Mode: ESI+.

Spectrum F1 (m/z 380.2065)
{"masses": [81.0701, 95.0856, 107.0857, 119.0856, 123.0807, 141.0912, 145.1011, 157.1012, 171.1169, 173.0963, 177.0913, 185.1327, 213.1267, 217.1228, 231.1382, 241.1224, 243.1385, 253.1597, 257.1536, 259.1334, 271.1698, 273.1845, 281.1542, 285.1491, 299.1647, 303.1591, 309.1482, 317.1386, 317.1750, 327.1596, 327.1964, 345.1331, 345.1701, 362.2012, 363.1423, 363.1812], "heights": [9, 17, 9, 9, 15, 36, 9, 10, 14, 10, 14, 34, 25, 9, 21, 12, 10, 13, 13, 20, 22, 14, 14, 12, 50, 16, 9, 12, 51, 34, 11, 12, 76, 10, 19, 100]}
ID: Ion C20H30NO6+, likely [M+NH4]+ of C20H26O6; structure open. tR 435 s.
Peaks: 363.1812 C20H27O6+ (loss of NH3); 345.1701 C20H25O5+ (loss of H2O + NH3); 327.1596 C20H23O4+ (loss of 2 H2O + NH3); 317.1750 C19H25O4+ (loss of CH5NO2); 317.1386 C18H21O5+ (loss of C2H9NO); 309.1482 C20H21O3+ (loss of H9NO3); 303.1591 C18H23O4+ (loss of C2H7NO2); 299.1647 C19H23O3+ (loss of CH7NO3); 285.1491 C18H21O3+ (loss of C2H9NO3); 281.1542 C19H21O2+ (loss of CH9NO4); 273.1845 C18H25O2+; 271.1698 C18H23O2+; 259.1334 C16H19O3+; 257.1536 C17H21O2+; 253.1597 C18H21O+; 243.1385 C16H19O2+; 231.1382 C15H19O2+; 217.1228 C14H17O2+; 213.1267 C15H17O+; 185.1327 C14H17+; 177.0913 C11H13O2+; 173.0963 C12H13O+; 171.1169 C13H15+; 157.1012 C12H13+; 145.1011 C11H13+; 141.0912 C8H13O2+; 123.0807 C8H11O+; 119.0856 C9H11+; 107.0857 C8H11+; 95.0856 C7H11+; 81.0701 C6H9+

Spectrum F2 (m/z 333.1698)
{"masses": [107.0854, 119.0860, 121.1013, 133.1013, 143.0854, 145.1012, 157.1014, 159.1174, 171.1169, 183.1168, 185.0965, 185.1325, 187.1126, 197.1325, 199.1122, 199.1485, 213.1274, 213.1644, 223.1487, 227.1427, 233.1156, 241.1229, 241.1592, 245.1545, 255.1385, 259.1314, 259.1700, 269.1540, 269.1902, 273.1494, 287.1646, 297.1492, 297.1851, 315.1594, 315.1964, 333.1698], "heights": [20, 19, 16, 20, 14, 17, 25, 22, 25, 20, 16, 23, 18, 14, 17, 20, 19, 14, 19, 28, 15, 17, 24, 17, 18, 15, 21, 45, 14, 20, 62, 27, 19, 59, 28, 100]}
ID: The ion is C19H25O5+. tR 436 s.
Peaks: 333.1698 C19H25O5+ (precursor); 315.1594 C19H23O4+ (loss of H2O); 297.1492 C19H21O3+ (loss of 2 H2O); 287.1646 C18H23O3+ (loss of CH2O2); 273.1494 C17H21O3+ (loss of C2H4O2); 269.1540 C18H21O2+ (loss of CH2O2 + H2O); 259.1700 C17H23O2+ (loss of C2H2O3); 255.1385 C17H19O2+ (loss of C2H6O3); 245.1545 C16H21O2+ (loss of C3H4O3); 241.1592 C17H21O+ (loss of C2H4O4); 241.1229 C16H17O2+ (loss of C3H8O3); 227.1427 C16H19O+; 223.1487 C17H19+; 213.1644 C16H21+; 213.1274 C15H17O+; 199.1485 C15H19+; 199.1122 C14H15O+; 197.1325 C15H17+; 187.1126 C13H15O+; 185.1325 C14H17+; 185.0965 C13H13O+; 183.1168 C14H15+; 171.1169 C13H15+; 159.1174 C12H15+; 157.1014 C12H13+; 145.1012 C11H13+; 143.0854 C11H11+; 133.1013 C10H13+; 121.1013 C9H13+; 119.0860 C9H11+; 107.0854 C8H11+

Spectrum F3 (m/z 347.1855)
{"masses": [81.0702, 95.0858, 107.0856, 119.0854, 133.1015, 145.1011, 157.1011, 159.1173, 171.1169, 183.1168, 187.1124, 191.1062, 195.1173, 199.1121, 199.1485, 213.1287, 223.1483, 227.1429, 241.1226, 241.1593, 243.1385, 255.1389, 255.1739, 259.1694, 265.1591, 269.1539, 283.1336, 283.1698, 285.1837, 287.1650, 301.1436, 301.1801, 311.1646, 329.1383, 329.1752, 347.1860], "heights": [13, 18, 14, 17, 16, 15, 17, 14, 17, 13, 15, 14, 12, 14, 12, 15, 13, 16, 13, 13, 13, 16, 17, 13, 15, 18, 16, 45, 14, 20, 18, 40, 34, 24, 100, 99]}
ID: The ion is C20H27O5+. tR 437 s.
Peaks: 347.1860 C20H27O5+ (precursor); 329.1752 C20H25O4+ (loss of H2O); 311.1646 C20H23O3+ (loss of 2 H2O); 301.1801 C19H25O3+ (loss of CH2O2); 301.1436 C18H21O4+ (loss of C2H6O); 287.1650 C18H23O3+ (loss of C2H4O2); 283.1698 C19H23O2+ (loss of CH2O2 + H2O); 283.1336 C18H19O3+ (loss of C2H8O2); 269.1539 C18H21O2+ (loss of C2H6O3); 265.1591 C19H21O+ (loss of CH6O4); 259.1694 C17H23O2+ (loss of C3H4O3); 255.1739 C18H23O+ (loss of C2H4O4); 255.1389 C17H19O2+ (loss of C3H8O3); 243.1385 C16H19O2+; 241.1593 C17H21O+; 241.1226 C16H17O2+; 227.1429 C16H19O+; 223.1483 C17H19+; 199.1485 C15H19+; 199.1121 C14H15O+; 195.1173 C15H15+; 191.1062 C12H15O2+; 187.1124 C13H15O+; 183.1168 C14H15+; 171.1169 C13H15+; 159.1173 C12H15+; 157.1011 C12H13+; 145.1011 C11H13+; 133.1015 C10H13+; 119.0854 C9H11+; 107.0856 C8H11+; 95.0858 C7H11+; 81.0702 C6H9+

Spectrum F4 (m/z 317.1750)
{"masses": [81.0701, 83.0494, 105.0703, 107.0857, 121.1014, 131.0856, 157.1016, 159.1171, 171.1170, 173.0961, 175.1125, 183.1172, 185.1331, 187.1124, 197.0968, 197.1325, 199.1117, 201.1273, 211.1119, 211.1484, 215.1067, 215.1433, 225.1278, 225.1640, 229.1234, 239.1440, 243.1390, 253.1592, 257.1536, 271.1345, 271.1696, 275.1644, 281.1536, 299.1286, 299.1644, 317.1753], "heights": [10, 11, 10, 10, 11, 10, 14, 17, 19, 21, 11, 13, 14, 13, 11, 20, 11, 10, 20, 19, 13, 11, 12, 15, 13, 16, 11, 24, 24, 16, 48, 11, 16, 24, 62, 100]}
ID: The ion is C19H25O4+. tR 441 s.
Peaks: 317.1753 C19H25O4+ (precursor); 299.1644 C19H23O3+ (loss of H2O); 281.1536 C19H21O2+ (loss of 2 H2O); 275.1644 C17H23O3+ (loss of C2H2O); 271.1696 C18H23O2+ (loss of CH2O2); 257.1536 C17H21O2+ (loss of C2H4O2); 253.1592 C18H21O+ (loss of CH2O2 + H2O); 243.1390 C16H19O2+ (loss of C3H6O2); 239.1440 C17H19O+ (loss of C2H6O3); 229.1234 C15H17O2+ (loss of C4H8O2); 225.1640 C17H21+ (loss of C2H4O4); 225.1278 C16H17O+ (loss of C3H8O3); 215.1433 C15H19O+; 215.1067 C14H15O2+; 211.1484 C16H19+; 211.1119 C15H15O+; 201.1273 C14H17O+; 199.1117 C14H15O+; 197.1325 C15H17+; 197.0968 C14H13O+; 187.1124 C13H15O+; 185.1331 C14H17+; 183.1172 C14H15+; 175.1125 C12H15O+; 173.0961 C12H13O+; 171.1170 C13H15+; 159.1171 C12H15+; 157.1016 C12H13+; 131.0856 C10H11+; 121.1014 C9H13+; 107.0857 C8H11+; 105.0703 C8H9+; 83.0494 C5H7O+; 81.0701 C6H9+

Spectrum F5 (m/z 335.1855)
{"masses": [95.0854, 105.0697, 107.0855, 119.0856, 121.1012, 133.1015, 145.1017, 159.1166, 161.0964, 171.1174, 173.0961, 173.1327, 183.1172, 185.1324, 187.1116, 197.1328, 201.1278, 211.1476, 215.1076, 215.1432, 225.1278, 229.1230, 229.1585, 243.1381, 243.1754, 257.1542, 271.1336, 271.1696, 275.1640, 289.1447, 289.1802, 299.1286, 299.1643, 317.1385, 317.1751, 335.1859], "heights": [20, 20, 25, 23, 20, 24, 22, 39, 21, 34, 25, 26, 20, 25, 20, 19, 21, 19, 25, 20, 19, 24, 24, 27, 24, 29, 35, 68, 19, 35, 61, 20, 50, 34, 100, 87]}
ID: The ion is C19H27O5+. tR 442 s.
Peaks: 335.1859 C19H27O5+ (precursor); 317.1751 C19H25O4+ (loss of H2O); 299.1643 C19H23O3+ (loss of 2 H2O); 289.1802 C18H25O3+ (loss of CH2O2); 289.1447 C17H21O4+ (loss of C2H6O); 275.1640 C17H23O3+ (loss of C2H4O2); 271.1696 C18H23O2+ (loss of CH2O2 + H2O); 271.1336 C17H19O3+ (loss of C2H8O2); 257.1542 C17H21O2+ (loss of C2H6O3); 243.1754 C17H23O+ (loss of C2H4O4); 243.1381 C16H19O2+ (loss of C3H8O3); 229.1585 C16H21O+; 229.1230 C15H17O2+; 225.1278 C16H17O+; 215.1432 C15H19O+; 215.1076 C14H15O2+; 211.1476 C16H19+; 201.1278 C14H17O+; 197.1328 C15H17+; 187.1116 C13H15O+; 185.1324 C14H17+; 183.1172 C14H15+; 173.1327 C13H17+; 173.0961 C12H13O+; 171.1174 C13H15+; 161.0964 C11H13O+; 159.1166 C12H15+; 145.1017 C11H13+; 133.1015 C10H13+; 121.1012 C9H13+; 119.0856 C9H11+; 107.0855 C8H11+; 105.0697 C8H9+; 95.0854 C7H11+

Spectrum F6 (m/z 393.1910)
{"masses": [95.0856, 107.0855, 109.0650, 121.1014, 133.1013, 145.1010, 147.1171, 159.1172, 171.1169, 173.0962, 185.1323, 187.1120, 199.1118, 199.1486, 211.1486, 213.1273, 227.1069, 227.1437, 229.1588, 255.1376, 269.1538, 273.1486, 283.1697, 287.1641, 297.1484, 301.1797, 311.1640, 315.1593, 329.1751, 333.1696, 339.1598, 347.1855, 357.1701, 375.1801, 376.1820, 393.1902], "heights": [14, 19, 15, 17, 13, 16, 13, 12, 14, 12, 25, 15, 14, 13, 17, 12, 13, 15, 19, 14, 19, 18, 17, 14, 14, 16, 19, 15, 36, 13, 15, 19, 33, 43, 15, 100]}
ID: Ion C21H29O7+, likely [M+H]+ of C21H28O7; structure open. tR 442 s.
Peaks: 393.1902 C21H29O7+ (precursor); 375.1801 C21H27O6+ (loss of H2O); 357.1701 C21H25O5+ (loss of 2 H2O); 347.1855 C20H27O5+ (loss of CH2O2); 339.1598 C21H23O4+ (loss of 3 H2O); 333.1696 C19H25O5+ (loss of C2H4O2); 329.1751 C20H25O4+ (loss of CH2O2 + H2O); 315.1593 C19H23O4+ (loss of C2H6O3); 311.1640 C20H23O3+ (loss of CH6O4); 301.1797 C19H25O3+ (loss of C2H4O4); 297.1484 C19H21O3+ (loss of C2H8O4); 287.1641 C18H23O3+; 283.1697 C19H23O2+; 273.1486 C17H21O3+; 269.1538 C18H21O2+; 255.1376 C17H19O2+; 229.1588 C16H21O+; 227.1437 C16H19O+; 227.1069 C15H15O2+; 213.1273 C15H17O+; 211.1486 C16H19+; 199.1486 C15H19+; 199.1118 C14H15O+; 187.1120 C13H15O+; 185.1323 C14H17+; 173.0962 C12H13O+; 171.1169 C13H15+; 159.1172 C12H15+; 147.1171 C11H15+; 145.1010 C11H13+; 133.1013 C10H13+; 121.1014 C9H13+; 109.0650 C7H9O+; 107.0855 C8H11+; 95.0856 C7H11+

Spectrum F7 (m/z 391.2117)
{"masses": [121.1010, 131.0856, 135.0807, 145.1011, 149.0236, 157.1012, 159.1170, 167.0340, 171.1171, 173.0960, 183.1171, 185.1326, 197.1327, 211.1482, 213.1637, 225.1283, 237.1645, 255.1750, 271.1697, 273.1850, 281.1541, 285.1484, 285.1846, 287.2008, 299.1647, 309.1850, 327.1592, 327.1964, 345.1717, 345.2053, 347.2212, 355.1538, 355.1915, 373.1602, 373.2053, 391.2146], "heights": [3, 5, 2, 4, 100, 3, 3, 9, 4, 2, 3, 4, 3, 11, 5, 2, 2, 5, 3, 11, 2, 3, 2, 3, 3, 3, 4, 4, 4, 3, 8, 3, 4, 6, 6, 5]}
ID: The ion is C22H31O6+. tR 445 s.
Peaks: 391.2146 C22H31O6+ (precursor); 347.2212 C21H31O4+ (loss of CO2); 273.1850 C18H25O2+; 255.1750 C18H23O+; 213.1637 C16H21+; 211.1482 C16H19+; 167.0340 C8H7O4+; 149.0236 C8H5O3+; 131.0856 C10H11+

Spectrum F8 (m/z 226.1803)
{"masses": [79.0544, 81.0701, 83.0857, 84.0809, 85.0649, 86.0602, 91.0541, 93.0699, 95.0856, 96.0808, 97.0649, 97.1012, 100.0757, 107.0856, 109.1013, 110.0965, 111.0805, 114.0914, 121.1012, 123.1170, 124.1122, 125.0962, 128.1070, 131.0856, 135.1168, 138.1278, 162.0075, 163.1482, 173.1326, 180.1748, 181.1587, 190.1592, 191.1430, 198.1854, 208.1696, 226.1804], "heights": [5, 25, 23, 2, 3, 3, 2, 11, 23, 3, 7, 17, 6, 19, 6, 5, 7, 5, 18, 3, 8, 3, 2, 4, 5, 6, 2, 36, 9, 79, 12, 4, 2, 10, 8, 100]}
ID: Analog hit: Brassylic acid | O=C(O)CCCCCCCCCCCC(=O)O | [M+H-H2O]+ | delta -0.9840 | +HN -O. That gives C13H24NO2+. Suggests O replaced by NH (such as acid to amide). The formula is firmer than the structure. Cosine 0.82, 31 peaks. tR 446 s.
Peaks: 226.1804 C13H24NO2+ (precursor); 208.1696 C13H22NO+ (loss of H2O); 191.1430 C13H19O+ (loss of H2O + NH3); 190.1592 C13H20N+ (loss of 2 H2O); 181.1587 C12H21O+ (loss of CH3NO); 180.1748 C12H22N+ (loss of CH2O2); 173.1326 C13H17+ (loss of 2 H2O + NH3); 163.1482 C12H19+ (loss of CH5NO2); 138.1278 C9H16N+ (loss of C4H8O2); 135.1168 C10H15+ (loss of C3H9NO2); 131.0856 C10H11+ (loss of C3H13NO2); 128.1070 C7H14NO+ (loss of C6H10O); 125.0962 C8H13O+; 124.1122 C8H14N+; 123.1170 C9H15+; 121.1012 C9H13+; 114.0914 C6H12NO+; 111.0805 C7H11O+; 110.0965 C7H12N+; 109.1013 C8H13+; 107.0856 C8H11+; 100.0757 C5H10NO+; 97.1012 C7H13+; 97.0649 C6H9O+; 96.0808 C6H10N+; 95.0856 C7H11+; 93.0699 C7H9+; 91.0541 C7H7+; 85.0649 C5H9O+; 84.0809 C5H10N+; 83.0857 C6H11+; 81.0701 C6H9+; 79.0544 C6H7+

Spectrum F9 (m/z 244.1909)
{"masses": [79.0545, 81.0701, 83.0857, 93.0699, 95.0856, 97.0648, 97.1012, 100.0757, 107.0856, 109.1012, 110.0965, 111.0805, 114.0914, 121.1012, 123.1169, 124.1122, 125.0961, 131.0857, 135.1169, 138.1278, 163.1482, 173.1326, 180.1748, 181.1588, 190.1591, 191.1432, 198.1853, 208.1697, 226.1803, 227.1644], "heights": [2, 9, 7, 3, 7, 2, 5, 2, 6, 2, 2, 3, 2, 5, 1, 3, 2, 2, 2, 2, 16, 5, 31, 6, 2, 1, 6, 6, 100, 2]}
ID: Ion C13H26NO3+, likely [M+H]+ of C13H25NO3; structure open. tR 446 s.
Ranked candidates for C13H25NO3 [M+H]+: 21% 13-amino-13-oxotridecanoic acid, NC(=O)CCCCCCCCCCCC(=O)O (in silico); 79% none of these
Peaks: 226.1803 C13H24NO2+ (loss of H2O); 208.1697 C13H22NO+ (loss of 2 H2O); 198.1853 C12H24NO+ (loss of CH2O2); 181.1588 C12H21O+ (loss of CH5NO2); 180.1748 C12H22N+ (loss of CH2O2 + H2O); 173.1326 C13H17+ (loss of H9NO3); 163.1482 C12H19+ (loss of CH7NO3); 121.1012 C9H13+; 107.0856 C8H11+; 97.1012 C7H13+; 95.0856 C7H11+; 83.0857 C6H11+; 81.0701 C6H9+

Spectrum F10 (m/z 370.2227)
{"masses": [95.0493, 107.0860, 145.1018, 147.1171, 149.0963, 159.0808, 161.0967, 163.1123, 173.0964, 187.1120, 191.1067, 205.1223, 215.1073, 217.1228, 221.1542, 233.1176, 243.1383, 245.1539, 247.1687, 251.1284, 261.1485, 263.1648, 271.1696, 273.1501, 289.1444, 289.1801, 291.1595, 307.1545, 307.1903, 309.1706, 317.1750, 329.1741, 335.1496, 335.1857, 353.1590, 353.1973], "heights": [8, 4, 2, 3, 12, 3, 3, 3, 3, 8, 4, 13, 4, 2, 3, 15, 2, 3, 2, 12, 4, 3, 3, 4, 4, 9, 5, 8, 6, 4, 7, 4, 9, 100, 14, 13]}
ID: Ion C19H32NO6+, likely [M+NH4]+ of C19H28O6; structure open. tR 447 s.
Peaks: 353.1973 C19H29O6+ (loss of NH3); 335.1857 C19H27O5+ (loss of H2O + NH3); 317.1750 C19H25O4+ (loss of 2 H2O + NH3); 307.1903 C18H27O4+ (loss of CH5NO2); 307.1545 C17H23O5+ (loss of C2H9NO); 291.1595 C17H23O4+ (loss of C2H9NO2); 289.1801 C18H25O3+ (loss of CH7NO3); 251.1284 C14H19O4+; 205.1223 C13H17O2+; 187.1120 C13H15O+; 149.0963 C10H13O+; 95.0493 C6H7O+

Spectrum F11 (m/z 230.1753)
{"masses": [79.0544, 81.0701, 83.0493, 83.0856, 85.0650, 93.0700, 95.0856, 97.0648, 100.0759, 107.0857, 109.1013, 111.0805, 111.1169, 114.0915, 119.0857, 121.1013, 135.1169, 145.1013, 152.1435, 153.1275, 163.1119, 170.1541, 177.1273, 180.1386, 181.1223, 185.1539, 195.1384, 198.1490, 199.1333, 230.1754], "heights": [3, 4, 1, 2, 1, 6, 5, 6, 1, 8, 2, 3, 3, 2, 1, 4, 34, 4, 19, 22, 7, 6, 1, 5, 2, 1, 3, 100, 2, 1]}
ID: Ion C12H24NO3+, likely [M+H]+ of C12H23NO3; structure open. Class: Fatty Acyls. tR 448 s.
Peaks: 230.1754 C12H24NO3+ (precursor); 198.1490 C11H20NO2+ (loss of CH4O); 180.1386 C11H18NO+ (loss of CH6O2); 170.1541 C10H20NO+ (loss of C2H4O2); 163.1119 C11H15O+ (loss of CH9NO2); 153.1275 C10H17O+ (loss of C2H7NO2); 152.1435 C10H18N+ (loss of C2H6O3); 135.1169 C10H15+ (loss of C2H9NO3); 107.0857 C8H11+; 97.0648 C6H9O+; 95.0856 C7H11+; 93.0700 C7H9+

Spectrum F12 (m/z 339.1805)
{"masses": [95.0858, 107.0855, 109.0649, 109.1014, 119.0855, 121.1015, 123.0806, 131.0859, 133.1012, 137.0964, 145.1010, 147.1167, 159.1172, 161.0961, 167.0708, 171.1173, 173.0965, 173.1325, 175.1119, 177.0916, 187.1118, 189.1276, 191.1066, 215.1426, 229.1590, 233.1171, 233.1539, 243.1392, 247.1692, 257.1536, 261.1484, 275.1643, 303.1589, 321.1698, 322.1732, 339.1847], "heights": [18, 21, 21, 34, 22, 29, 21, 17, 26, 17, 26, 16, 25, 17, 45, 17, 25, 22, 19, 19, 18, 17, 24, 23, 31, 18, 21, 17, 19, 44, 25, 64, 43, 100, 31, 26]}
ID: Ion C18H27O6+, likely [M+H]+ of C18H26O6; structure open. tR 453 s.
Peaks: 339.1847 C18H27O6+ (precursor); 321.1698 C18H25O5+ (loss of H2O); 303.1589 C18H23O4+ (loss of 2 H2O); 275.1643 C17H23O3+ (loss of CH2O2 + H2O); 261.1484 C16H21O3+ (loss of C2H6O3); 257.1536 C17H21O2+ (loss of CH6O4); 247.1692 C16H23O2+ (loss of C2H4O4); 243.1392 C16H19O2+ (loss of C2H8O4); 233.1539 C15H21O2+; 233.1171 C14H17O3+; 229.1590 C16H21O+; 215.1426 C15H19O+; 191.1066 C12H15O2+; 189.1276 C13H17O+; 187.1118 C13H15O+; 177.0916 C11H13O2+; 175.1119 C12H15O+; 173.1325 C13H17+; 173.0965 C12H13O+; 171.1173 C13H15+; 167.0708 C9H11O3+; 161.0961 C11H13O+; 159.1172 C12H15+; 147.1167 C11H15+; 145.1010 C11H13+; 137.0964 C9H13O+; 133.1012 C10H13+; 131.0859 C10H11+; 123.0806 C8H11O+; 121.1015 C9H13+; 119.0855 C9H11+; 109.1014 C8H13+; 109.0649 C7H9O+; 107.0855 C8H11+; 95.0858 C7H11+

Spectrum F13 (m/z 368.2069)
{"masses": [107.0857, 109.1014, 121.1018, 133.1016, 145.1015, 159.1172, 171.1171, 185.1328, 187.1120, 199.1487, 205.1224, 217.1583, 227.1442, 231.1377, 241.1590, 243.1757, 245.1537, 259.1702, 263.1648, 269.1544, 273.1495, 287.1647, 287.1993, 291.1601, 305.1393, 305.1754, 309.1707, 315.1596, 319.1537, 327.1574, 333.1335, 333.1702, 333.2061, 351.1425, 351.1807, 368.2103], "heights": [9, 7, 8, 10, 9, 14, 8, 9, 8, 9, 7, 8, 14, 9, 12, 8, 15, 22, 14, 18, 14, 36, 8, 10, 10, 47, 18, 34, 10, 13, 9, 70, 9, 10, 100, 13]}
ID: Ion C19H30NO6+, likely [M+NH4]+ of C19H26O6; structure open. tR 457 s.
Peaks: 368.2103 C19H30NO6+ (precursor); 351.1807 C19H27O6+ (loss of NH3); 333.1702 C19H25O5+ (loss of H2O + NH3); 319.1537 C18H23O5+ (loss of CH7NO); 315.1596 C19H23O4+ (loss of 2 H2O + NH3); 309.1707 C17H25O5+ (loss of C2H5NO); 305.1754 C18H25O4+ (loss of CH5NO2); 305.1393 C17H21O5+ (loss of C2H9NO); 291.1601 C17H23O4+ (loss of C2H7NO2); 287.1647 C18H23O3+ (loss of CH7NO3); 273.1495 C17H21O3+ (loss of C2H9NO3); 269.1544 C18H21O2+ (loss of CH9NO4); 263.1648 C16H23O3+; 259.1702 C17H23O2+; 245.1537 C16H21O2+; 241.1590 C17H21O+; 231.1377 C15H19O2+; 227.1442 C16H19O+; 217.1583 C15H21O+; 205.1224 C13H17O2+; 199.1487 C15H19+; 187.1120 C13H15O+; 185.1328 C14H17+; 171.1171 C13H15+; 159.1172 C12H15+; 145.1015 C11H13+; 133.1016 C10H13+; 121.1018 C9H13+; 109.1014 C8H13+; 107.0857 C8H11+

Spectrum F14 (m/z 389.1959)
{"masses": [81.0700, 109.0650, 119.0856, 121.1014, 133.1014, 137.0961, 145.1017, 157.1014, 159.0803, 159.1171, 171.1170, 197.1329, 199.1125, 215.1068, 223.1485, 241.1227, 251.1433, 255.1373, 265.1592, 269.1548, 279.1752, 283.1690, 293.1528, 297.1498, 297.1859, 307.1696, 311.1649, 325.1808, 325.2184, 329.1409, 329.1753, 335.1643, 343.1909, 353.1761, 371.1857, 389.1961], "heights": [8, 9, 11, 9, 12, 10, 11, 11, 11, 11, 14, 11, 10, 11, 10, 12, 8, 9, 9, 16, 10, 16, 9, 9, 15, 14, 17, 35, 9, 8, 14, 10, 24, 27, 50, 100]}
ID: The ion is C22H29O6+. tR 457 s.
Peaks: 389.1961 C22H29O6+ (precursor); 371.1857 C22H27O5+ (loss of H2O); 353.1761 C22H25O4+ (loss of 2 H2O); 343.1909 C21H27O4+ (loss of CH2O2); 335.1643 C22H23O3+ (loss of 3 H2O); 329.1753 C20H25O4+ (loss of C2H4O2); 325.1808 C21H25O3+ (loss of CH2O2 + H2O); 311.1649 C20H23O3+ (loss of C2H6O3); 307.1696 C21H23O2+ (loss of CH6O4); 297.1859 C20H25O2+ (loss of C2H4O4); 297.1498 C19H21O3+ (loss of C3H8O3); 283.1690 C19H23O2+; 279.1752 C20H23O+; 269.1548 C18H21O2+; 265.1592 C19H21O+; 255.1373 C17H19O2+; 251.1433 C18H19O+; 241.1227 C16H17O2+; 223.1485 C17H19+; 215.1068 C14H15O2+; 199.1125 C14H15O+; 197.1329 C15H17+; 171.1170 C13H15+; 159.1171 C12H15+; 159.0803 C11H11O+; 157.1014 C12H13+; 145.1017 C11H13+; 137.0961 C9H13O+; 133.1014 C10H13+; 121.1014 C9H13+; 119.0856 C9H11+; 109.0650 C7H9O+; 81.0700 C6H9+

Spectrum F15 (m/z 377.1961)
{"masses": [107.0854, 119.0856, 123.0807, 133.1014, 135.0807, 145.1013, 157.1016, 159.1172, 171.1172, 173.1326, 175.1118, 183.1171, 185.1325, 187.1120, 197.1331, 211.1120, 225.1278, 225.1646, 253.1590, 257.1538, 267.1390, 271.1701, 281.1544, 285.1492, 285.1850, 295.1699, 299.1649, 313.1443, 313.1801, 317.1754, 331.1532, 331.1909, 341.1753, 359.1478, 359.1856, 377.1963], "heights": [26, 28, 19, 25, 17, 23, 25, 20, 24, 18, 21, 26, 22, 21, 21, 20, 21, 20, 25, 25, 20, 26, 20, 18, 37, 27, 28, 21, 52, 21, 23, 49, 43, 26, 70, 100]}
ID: Ion C21H29O6+, likely [M+H]+ of C21H28O6; structure open. tR 458 s.
Peaks: 377.1963 C21H29O6+ (precursor); 359.1856 C21H27O5+ (loss of H2O); 341.1753 C21H25O4+ (loss of 2 H2O); 331.1909 C20H27O4+ (loss of CH2O2); 317.1754 C19H25O4+ (loss of C2H4O2); 313.1801 C20H25O3+ (loss of CH2O2 + H2O); 313.1443 C19H21O4+ (loss of C2H8O2); 299.1649 C19H23O3+ (loss of C2H6O3); 295.1699 C20H23O2+ (loss of CH6O4); 285.1850 C19H25O2+ (loss of C2H4O4); 285.1492 C18H21O3+ (loss of C3H8O3); 281.1544 C19H21O2+ (loss of C2H8O4); 271.1701 C18H23O2+; 267.1390 C18H19O2+; 257.1538 C17H21O2+; 253.1590 C18H21O+; 225.1646 C17H21+; 225.1278 C16H17O+; 211.1120 C15H15O+; 197.1331 C15H17+; 187.1120 C13H15O+; 185.1325 C14H17+; 183.1171 C14H15+; 175.1118 C12H15O+; 173.1326 C13H17+; 171.1172 C13H15+; 159.1172 C12H15+; 157.1016 C12H13+; 145.1013 C11H13+; 135.0807 C9H11O+; 133.1014 C10H13+; 123.0807 C8H11O+; 119.0856 C9H11+; 107.0854 C8H11+

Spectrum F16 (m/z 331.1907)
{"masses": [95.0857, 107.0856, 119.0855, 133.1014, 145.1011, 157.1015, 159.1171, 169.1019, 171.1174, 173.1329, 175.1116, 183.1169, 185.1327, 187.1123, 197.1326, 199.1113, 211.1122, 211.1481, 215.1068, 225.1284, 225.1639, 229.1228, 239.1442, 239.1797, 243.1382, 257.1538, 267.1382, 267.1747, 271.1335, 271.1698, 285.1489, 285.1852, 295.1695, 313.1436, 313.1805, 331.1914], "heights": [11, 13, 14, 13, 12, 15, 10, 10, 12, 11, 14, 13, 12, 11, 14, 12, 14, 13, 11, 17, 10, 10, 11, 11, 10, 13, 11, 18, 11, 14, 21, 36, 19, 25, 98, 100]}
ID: The ion is C20H27O4+. Possibly an in-source product of F15. tR 458 s.
Peaks: 331.1914 C20H27O4+ (precursor); 313.1805 C20H25O3+ (loss of H2O); 295.1695 C20H23O2+ (loss of 2 H2O); 285.1852 C19H25O2+ (loss of CH2O2); 285.1489 C18H21O3+ (loss of C2H6O); 271.1698 C18H23O2+ (loss of C2H4O2); 271.1335 C17H19O3+ (loss of C3H8O); 267.1747 C19H23O+ (loss of CH2O2 + H2O); 267.1382 C18H19O2+ (loss of C2H8O2); 257.1538 C17H21O2+ (loss of C3H6O2); 243.1382 C16H19O2+ (loss of C4H8O2); 239.1797 C18H23+ (loss of C2H4O4); 239.1442 C17H19O+ (loss of C3H8O3); 229.1228 C15H17O2+; 225.1639 C17H21+; 225.1284 C16H17O+; 215.1068 C14H15O2+; 211.1481 C16H19+; 211.1122 C15H15O+; 199.1113 C14H15O+; 197.1326 C15H17+; 187.1123 C13H15O+; 185.1327 C14H17+; 183.1169 C14H15+; 175.1116 C12H15O+; 173.1329 C13H17+; 171.1174 C13H15+; 169.1019 C13H13+; 159.1171 C12H15+; 157.1015 C12H13+; 145.1011 C11H13+; 133.1014 C10H13+; 119.0855 C9H11+; 107.0856 C8H11+; 95.0857 C7H11+

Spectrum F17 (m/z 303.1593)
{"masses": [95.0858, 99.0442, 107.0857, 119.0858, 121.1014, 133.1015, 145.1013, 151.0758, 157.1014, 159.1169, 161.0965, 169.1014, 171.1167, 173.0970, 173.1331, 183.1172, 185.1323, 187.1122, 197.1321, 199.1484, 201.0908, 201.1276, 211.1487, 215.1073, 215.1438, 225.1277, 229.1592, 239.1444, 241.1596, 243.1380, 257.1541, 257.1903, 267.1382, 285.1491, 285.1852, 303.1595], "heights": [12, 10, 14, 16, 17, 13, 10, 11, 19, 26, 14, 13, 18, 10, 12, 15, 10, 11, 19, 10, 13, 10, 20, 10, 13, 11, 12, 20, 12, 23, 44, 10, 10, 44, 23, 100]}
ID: The ion is C18H23O4+. tR 459 s.
Peaks: 303.1595 C18H23O4+ (precursor); 285.1491 C18H21O3+ (loss of H2O); 267.1382 C18H19O2+ (loss of 2 H2O); 257.1541 C17H21O2+ (loss of CH2O2); 243.1380 C16H19O2+ (loss of C2H4O2); 241.1596 C17H21O+ (loss of CH2O3); 239.1444 C17H19O+ (loss of CH2O2 + H2O); 229.1592 C16H21O+ (loss of C2H2O3); 225.1277 C16H17O+ (loss of C2H6O3); 215.1438 C15H19O+ (loss of C3H4O3); 215.1073 C14H15O2+ (loss of C4H8O2); 211.1487 C16H19+ (loss of C2H4O4); 201.1276 C14H17O+; 201.0908 C13H13O2+; 199.1484 C15H19+; 197.1321 C15H17+; 187.1122 C13H15O+; 185.1323 C14H17+; 183.1172 C14H15+; 173.1331 C13H17+; 173.0970 C12H13O+; 171.1167 C13H15+; 169.1014 C13H13+; 161.0965 C11H13O+; 159.1169 C12H15+; 157.1014 C12H13+; 151.0758 C9H11O2+; 145.1013 C11H13+; 133.1015 C10H13+; 121.1014 C9H13+; 119.0858 C9H11+; 107.0857 C8H11+; 99.0442 C5H7O2+; 95.0858 C7H11+

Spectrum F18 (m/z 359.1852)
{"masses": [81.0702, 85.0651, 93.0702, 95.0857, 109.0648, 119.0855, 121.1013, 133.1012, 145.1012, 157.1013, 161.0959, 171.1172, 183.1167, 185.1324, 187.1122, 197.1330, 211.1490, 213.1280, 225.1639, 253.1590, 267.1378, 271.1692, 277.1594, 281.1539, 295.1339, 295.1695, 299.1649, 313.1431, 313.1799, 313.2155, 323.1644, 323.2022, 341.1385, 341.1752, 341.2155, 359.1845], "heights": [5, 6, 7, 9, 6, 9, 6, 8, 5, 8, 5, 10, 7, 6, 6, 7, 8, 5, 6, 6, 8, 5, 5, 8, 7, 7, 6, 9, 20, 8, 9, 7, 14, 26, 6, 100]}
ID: The ion is C21H27O5+. tR 460 s.
Peaks: 359.1845 C21H27O5+ (precursor); 341.1752 C21H25O4+ (loss of H2O); 323.1644 C21H23O3+ (loss of 2 H2O); 313.1799 C20H25O3+ (loss of CH2O2); 313.1431 C19H21O4+ (loss of C2H6O); 299.1649 C19H23O3+ (loss of C2H4O2); 295.1695 C20H23O2+ (loss of CH2O2 + H2O); 295.1339 C19H19O3+ (loss of C2H8O2); 281.1539 C19H21O2+ (loss of C2H6O3); 277.1594 C20H21O+ (loss of CH6O4); 271.1692 C18H23O2+ (loss of C3H4O3); 267.1378 C18H19O2+ (loss of C3H8O3); 253.1590 C18H21O+; 225.1639 C17H21+; 213.1280 C15H17O+; 211.1490 C16H19+; 197.1330 C15H17+; 187.1122 C13H15O+; 185.1324 C14H17+; 183.1167 C14H15+; 171.1172 C13H15+; 161.0959 C11H13O+; 157.1013 C12H13+; 145.1012 C11H13+; 133.1012 C10H13+; 121.1013 C9H13+; 119.0855 C9H11+; 109.0648 C7H9O+; 95.0857 C7H11+; 93.0702 C7H9+; 85.0651 C5H9O+; 81.0702 C6H9+

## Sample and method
Source given for the study: environmental samples
MS platform: Q Exactive
Sample: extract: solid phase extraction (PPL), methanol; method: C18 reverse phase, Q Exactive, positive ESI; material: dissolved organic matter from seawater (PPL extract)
Title: Lab ETNP 2017 and 2018
